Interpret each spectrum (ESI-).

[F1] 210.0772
**20-100%** 166.087 [C9H12NO2- (CO2 lost)] 210.077 [precursor]
**0-20%** 59.014 [C2H3O2-] 85.029 [C4H5O2-] 96.082 [C6H10N-] 122.061 [C7H8NO- (C3H4O3 lost)] 124.040 [C6H6NO2- (C4H6O2 lost)] 138.092 [C8H12NO- (C2O3 lost)] 148.077 [C9H10NO- (CH2O3 lost)] 166.051 [C8H8NO3- (C2H4O lost)] 202.079
Which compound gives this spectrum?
Composition C10H12NO4-; not identified further.

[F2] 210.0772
**20-100%** 148.077 [C9H10NO- (CH2O3 lost)] 166.087 [C9H12NO2- (CO2 lost)] 210.077 [precursor]
**0-20%** 59.014 [C2H3O2-] 85.030 [C4H5O2-] 96.082 [C6H10N-] 108.045 [C6H6NO-] 109.030 [C6H5O2-] 122.061 [C7H8NO- (C3H4O3 lost)] 138.092 [C8H12NO- (C2O3 lost)] 166.051 [C8H8NO3- (C2H4O lost)] 192.067 [C10H10NO3- (H2O lost)] 202.079
Which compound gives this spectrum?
Composition C10H12NO4-; not identified further.

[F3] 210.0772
**20-100%** 148.077 [C9H10NO- (CH2O3 lost)] 166.087 [C9H12NO2- (CO2 lost)] 210.077 [precursor]
**0-20%** 59.014 [C2H3O2-] 85.029 [C4H5O2-] 96.082 [C6H10N-] 108.046 [C6H6NO-] 122.061 [C7H8NO- (C3H4O3 lost)] 138.092 [C8H12NO- (C2O3 lost)] 166.051 [C8H8NO3- (C2H4O lost)] 192.067 [C10H10NO3- (H2O lost)] 202.079
Identity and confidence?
Composition C10H12NO4-; not identified further.

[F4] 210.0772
**20-100%** 166.087 [C9H12NO2- (CO2 lost)] 210.077 [precursor]
**0-20%** 59.014 [C2H3O2-] 85.029 [C4H5O2-] 96.082 [C6H10N-] 122.061 [C7H8NO- (C3H4O3 lost)] 124.040 [C6H6NO2- (C4H6O2 lost)] 138.092 [C8H12NO- (C2O3 lost)] 148.077 [C9H10NO- (CH2O3 lost)] 166.051 [C8H8NO3- (C2H4O lost)] 202.079
Best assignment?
Composition C10H12NO4-; not identified further.

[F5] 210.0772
**20-100%** 148.077 [C9H10NO- (CH2O3 lost)] 166.087 [C9H12NO2- (CO2 lost)] 210.077 [precursor]
**0-20%** 59.014 [C2H3O2-] 85.030 [C4H5O2-] 96.082 [C6H10N-] 108.046 [C6H6NO-] 122.061 [C7H8NO- (C3H4O3 lost)] 138.093 [C8H12NO- (C2O3 lost)] 166.051 [C8H8NO3- (C2H4O lost)] 202.079
What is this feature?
Composition C10H12NO4-; not identified further.

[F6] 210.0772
**20-100%** 166.087 [C9H12NO2- (CO2 lost)] 210.077 [precursor]
**0-20%** 59.014 [C2H3O2-] 85.030 [C4H5O2-] 96.082 [C6H10N-] 122.061 [C7H8NO- (C3H4O3 lost)] 138.092 [C8H12NO- (C2O3 lost)] 148.077 [C9H10NO- (CH2O3 lost)] 166.051 [C8H8NO3- (C2H4O lost)] 193.051 [C10H9O4- (NH3 lost)] 196.038 202.079
Annotation?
Composition C10H12NO4-; not identified further.

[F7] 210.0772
**20-100%** 85.029 [C4H5O2-] 148.077 [C9H10NO- (CH2O3 lost)] 166.087 [C9H12NO2- (CO2 lost)] 210.077 [precursor]
Which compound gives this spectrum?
Likely formula C10H13NO4 ([M-H]-, ion C10H12NO4-).

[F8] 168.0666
**20-100%** 124.041 [C6H6NO2- (C2H4O lost)] 168.067 [precursor]
**0-20%** 66.035 [C4H4N-]
What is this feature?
Composition C8H10NO3-; not identified further.
